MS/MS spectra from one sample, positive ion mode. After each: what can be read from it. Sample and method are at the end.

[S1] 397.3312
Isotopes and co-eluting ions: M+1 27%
57.0699:8[C4H9+] 67.0543:1[C5H7+] 71.0855:3[C5H11+] 81.0699:10[C6H9+] 85.1013:1[C6H13+] 95.0856:2[C7H11+] 99.0803:2[C6H11O+] 109.1011:2[C8H13+] 127.1117:12[C8H15O+] 137.1326:1[C10H17+] 155.1431:11[C10H19O+] 202.0658:1 225.1854:1[C14H25O2+] 228.9641:1 253.2166:1[C16H29O2+] 397.3311:100[precursor]
Ion formula C24H45O4+; adduct and structure open. Class: Fatty Acyls. May be an in-source fragment. (p = 0.99). tR 12.5 min. Energy setting: 23.

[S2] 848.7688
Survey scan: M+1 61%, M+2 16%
263.2370:2 313.2737:3 547.4711:5[C35H63O4+] 549.4871:43[C35H65O4+] 551.5026:40[C35H67O4+] 575.5026:100[C37H67O4+] 576.5068:4 577.5182:43[C37H69O4+] 603.5342:6[C39H71O4+]
Lipid: TG 50:2 (C53H98O6, [M+NH4]+). tR 12.0 min. Energy setting: 23.

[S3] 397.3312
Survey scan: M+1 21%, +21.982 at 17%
57.0699:7[C4H9+] 67.0542:1[C5H7+] 71.0855:3[C5H11+] 81.0699:8[C6H9+] 83.0854:1[C6H11+] 85.1012:2[C6H13+] 95.0856:3[C7H11+] 99.0804:3[C6H11O+] 109.1011:2[C8H13+] 127.1117:12[C8H15O+] 137.1324:1[C10H17+] 155.1431:10[C10H19O+] 225.1846:1[C14H25O2+] 397.3309:100[precursor]
Ion formula C24H45O4+; adduct and structure open. Class: Fatty Acyls. May be an in-source fragment. (p = 0.99). tR 12.3 min. Energy setting: 23.

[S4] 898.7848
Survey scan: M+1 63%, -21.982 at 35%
202.0659:2 228.9733:2 263.2374:4[C18H31O+] 265.2533:4 337.2739:2 597.4888:3 599.5025:70[C39H67O4+] 600.5059:10 601.5179:100[C39H69O4+] 602.5233:3 603.5344:14[C39H71O4+] 830.7265:2 881.7574:4[C57H101O6+ loss of NH3]
Level 3: TG 54:5 | C57H100O6 | [M+NH4]+. tR 12.2 min. Energy setting: 23.

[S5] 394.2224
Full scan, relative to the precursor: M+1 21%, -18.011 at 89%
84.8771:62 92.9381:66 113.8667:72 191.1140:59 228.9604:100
No confident match or formula. tR 11.8 min. Energy setting: 23.

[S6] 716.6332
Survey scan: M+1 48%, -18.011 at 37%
87.8902:14 369.3514:100[C27H45+] 615.7809:16 646.6813:14 646.7769:17
[M+NH4]+ of CE 22:5, C49H78O2 (rule-based lipid annotation). tR 11.9 min. Energy setting: 23.

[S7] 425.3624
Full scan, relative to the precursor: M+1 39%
57.0699:5[C4H9+] 71.0855:3[C5H11+] 81.0698:9[C6H9+] 85.1011:3[C6H13+] 95.0855:4[C7H11+] 99.0804:3[C6H11O+] 106.0670:1 109.1011:2[C8H13+] 123.1166:1[C9H15+] 127.1115:4[C8H15O+] 137.1326:2[C10H17+] 155.1430:9[C10H19O+] 183.1740:4[C12H23O+] 204.9529:1 228.9707:2 246.8100:1 253.2155:1[C16H29O2+] 297.6758:1 355.8094:1 372.2773:1 425.3620:100[precursor]
Ion formula C26H49O4+; adduct and structure open. May be an in-source fragment. (p = 1.00). tR 12.4 min. Energy setting: 23.

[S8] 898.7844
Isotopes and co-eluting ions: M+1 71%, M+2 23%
95.0854:2 261.2207:4 263.2369:3 265.2524:3 337.2742:2 339.2892:3 551.5028:4[C35H67O4+] 575.5019:4[C37H67O4+] 577.5181:3 597.4866:4[C39H65O4+] 599.5024:75[C39H67O4+] 600.5062:6 601.5178:100[C39H69O4+] 602.5214:4 603.5336:18[C39H71O4+] 625.5181:7[C41H69O4+] 627.5335:2 881.7559:7
Lipid: TG 54:5 (C57H100O6, [M+NH4]+). tR 11.9 min. Energy setting: 23.

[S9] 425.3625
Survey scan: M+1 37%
57.0699:4[C4H9+] 71.0855:3[C5H11+] 81.0698:8[C6H9+] 85.1012:1[C6H13+] 88.8617:1 95.0855:4[C7H11+] 99.0805:3[C6H11O+] 109.1012:2[C8H13+] 118.0764:1 127.1117:5[C8H15O+] 132.8409:1 137.1327:2[C10H17+] 155.1432:10[C10H19O+] 183.1744:3[C12H23O+] 228.9613:1 407.1651:1 425.3624:100[precursor]
Ion formula C26H49O4+; adduct and structure open. (p = 1.00). tR 11.9 min. Energy setting: 23.

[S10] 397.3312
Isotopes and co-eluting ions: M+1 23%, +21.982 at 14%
57.0699:8[C4H9+] 67.0542:1[C5H7+] 71.0855:3[C5H11+] 79.0540:1[C6H7+] 81.0699:10[C6H9+] 83.0856:1[C6H11+] 85.1012:2[C6H13+] 95.0855:2[C7H11+] 99.0805:2[C6H11O+] 109.1012:2[C8H13+] 127.1117:12[C8H15O+] 137.1324:1[C10H17+] 155.1431:11[C10H19O+] 202.0658:1 225.1852:1[C14H25O2+] 228.9608:1 253.2158:1[C16H29O2+] 397.3310:100[precursor]
Ion formula C24H45O4+; adduct and structure open. Class: Fatty Acyls. May be an in-source fragment. (p = 0.99). tR 11.9 min. Energy setting: 23.

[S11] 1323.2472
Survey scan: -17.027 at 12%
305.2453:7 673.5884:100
No annotation. tR 12.3 min. Energy setting: 23.

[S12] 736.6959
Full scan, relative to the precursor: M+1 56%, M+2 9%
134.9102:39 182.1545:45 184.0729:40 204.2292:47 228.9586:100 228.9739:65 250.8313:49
No confident match or formula. tR 12.5 min. Energy setting: 23.

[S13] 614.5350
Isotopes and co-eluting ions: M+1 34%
84.8817:33 133.0861:39 228.9678:39 282.8112:35 397.3303:51[C24H45O4+] 425.3626:100[C26H49O4+] 453.3941:61[C28H53O4+]
Best ion formula, uncertain: C36H72NO6+. tR 11.9 min. Energy setting: 23.

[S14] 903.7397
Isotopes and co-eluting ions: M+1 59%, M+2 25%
228.9661:1 601.5209:1 603.5322:1[C37H72NaO4+] 604.5364:2 621.4841:3[C39H66NaO4+] 623.5018:2 903.7388:100[precursor]
C57H100NaO6+; most likely C57H100O6 as [M+Na]+. No structure assigned. (p = 0.95). tR 11.9 min. Energy setting: 23.

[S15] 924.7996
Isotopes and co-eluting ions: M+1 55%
102.1279:9[C6H16N+] 109.1012:3 121.1010:2 126.1679:2 228.9578:2 228.9698:6 269.2269:3 293.2261:5[C22H29+] 310.0482:2 311.2377:7[C22H31O+] 313.2738:4[C19H37O3+] 341.3061:5 368.9301:2 372.9819:2 416.7275:2 579.5341:100[C37H71O4+] 623.5029:24[C41H67O4+] 627.5311:3 642.5809:4[C42H76NO3+] 651.5341:29[C43H71O4+] 856.5057:3 856.7431:13
[M+NH4]+ of TG 56:6, C59H102O6 (rule-based lipid annotation). tR 12.3 min. Energy setting: 23.

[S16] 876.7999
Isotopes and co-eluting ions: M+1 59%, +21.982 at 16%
265.2527:3 551.5042:3 575.5025:19[C37H67O4+] 577.5182:100[C37H69O4+] 578.5208:4 579.5333:15[C37H71O4+] 603.5339:63[C39H71O4+] 604.5376:3 605.5497:7[C39H73O4+]
Lipid: TG 52:2 (C55H102O6, [M+NH4]+). tR 12.4 min. Energy setting: 23.

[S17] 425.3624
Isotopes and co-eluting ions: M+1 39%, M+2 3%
57.0698:5[C4H9+] 71.0855:4[C5H11+] 81.0699:7[C6H9+] 83.0854:1[C6H11+] 85.1011:2[C6H13+] 85.9091:1 95.0855:4[C7H11+] 97.0644:1[C6H9O+] 99.0805:1[C6H11O+] 109.1011:2[C8H13+] 127.1116:5[C8H15O+] 137.1326:1[C10H17+] 155.1430:9[C10H19O+] 183.1743:2[C12H23O+] 228.9590:1 228.9741:1 281.2461:1 425.3620:100[precursor]
Ion formula C26H49O4+; adduct and structure open. May be an in-source fragment. (p = 1.00). tR 12.1 min. Energy setting: 23.

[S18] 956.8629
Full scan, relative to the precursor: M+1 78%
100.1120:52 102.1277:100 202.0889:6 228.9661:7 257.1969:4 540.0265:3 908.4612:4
Ion formula C61H114NO6+; adduct and structure open. Class: Glycerolipids. (p = 0.94). tR 12.0 min. Energy setting: 23.

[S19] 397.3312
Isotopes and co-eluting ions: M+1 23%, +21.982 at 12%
57.0699:7[C4H9+] 67.0541:1[C5H7+] 71.0855:3[C5H11+] 81.0699:10[C6H9+] 85.1011:1[C6H13+] 95.0855:2[C7H11+] 99.0804:3[C6H11O+] 109.1010:2[C8H13+] 127.1117:12[C8H15O+] 137.1325:1[C10H17+] 145.1223:1[C8H17O2+] 155.1431:11[C10H19O+] 202.0656:1 225.1849:1[C14H25O2+] 228.9693:1 253.2172:1 397.3310:100[precursor]
Ion formula C24H45O4+; adduct and structure open. Class: Fatty Acyls. May be an in-source fragment. (p = 0.99). tR 12.1 min. Energy setting: 23.

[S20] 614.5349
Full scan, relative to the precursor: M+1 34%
79.0938:29 133.0859:34 151.1338:27 228.9614:62 281.2292:21 359.0656:29 397.3315:67[C24H45O4+] 407.1114:24 425.3619:90[C26H49O4+] 429.2071:27 453.3938:100[C28H53O4+] 514.4579:24 592.3439:26
Best ion formula, uncertain: C36H72NO6+. tR 12.4 min. Energy setting: 23.

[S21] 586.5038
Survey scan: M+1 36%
70.9242:28 89.0598:100 133.0860:77 152.1072:25[C9H14NO+] 155.1801:26[C11H23+] 177.1120:47 206.2574:26 228.9703:87 397.3302:96[C24H45O4+] 425.3622:100[C26H49O4+] 429.5264:29 519.2933:28 569.4232:47
Ion formula C34H68NO6+; adduct and structure open. Class: Glycerolipids. (p = 1.00). tR 12.0 min. Energy setting: 23.

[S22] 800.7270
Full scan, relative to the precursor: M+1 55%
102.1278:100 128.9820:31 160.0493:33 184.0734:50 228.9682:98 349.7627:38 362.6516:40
Not annotated. tR 12.1 min. Energy setting: 23.

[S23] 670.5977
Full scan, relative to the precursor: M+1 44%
144.0148:32 228.9695:43 370.0942:29 397.3316:31[C24H45O4+] 453.3939:40[C28H53O4+] 453.7335:26 481.4256:100[C30H57O4+] 509.4552:78[C32H61O4+] 562.7579:33
C40H80NO6+; most likely C40H76O6 as [M+NH4]+. No structure assigned. Class: Glycerolipids. (p = 0.95). tR 12.5 min. Energy setting: 23.

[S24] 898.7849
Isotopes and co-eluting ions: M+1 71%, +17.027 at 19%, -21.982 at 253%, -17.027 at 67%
202.0890:3 228.9675:3 263.2370:4 599.5022:66[C39H67O4+] 600.5060:11 601.5175:100[C39H69O4+] 602.5212:7 603.5346:11[C39H71O4+] 881.7556:5 898.7944:7[precursor]
C57H104NO6+; most likely C57H100O6 as [M+NH4]+. No structure assigned. Class: Glycerolipids. (p = 0.97). tR 12.5 min. Energy setting: 23.

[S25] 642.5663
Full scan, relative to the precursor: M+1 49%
69.0073:29 102.1277:50 191.1068:76[C12H15O2+] 202.0207:29 228.9659:66 269.7289:29 272.0311:28 325.1792:45 327.1954:30 397.3320:39[C24H45O4+] 425.3632:80[C26H49O4+] 453.3941:100[C28H53O4+] 475.2470:32 481.4239:37[C30H57O4+]
Ion formula C38H76NO6+; adduct and structure open. Class: Glycerolipids. (p = 1.00). tR 12.4 min. Energy setting: 23.

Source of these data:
Organism or sample type: Homo sapiens
MS platform: Thermo Orbitrap Exploris 240
Time: 48 hours post infection
Material: cultured fibroblast cells
Strain: HFF-hTERT fibroblasts
Treatment: mock infection
Sample metadata: infection status: Uninfected
Data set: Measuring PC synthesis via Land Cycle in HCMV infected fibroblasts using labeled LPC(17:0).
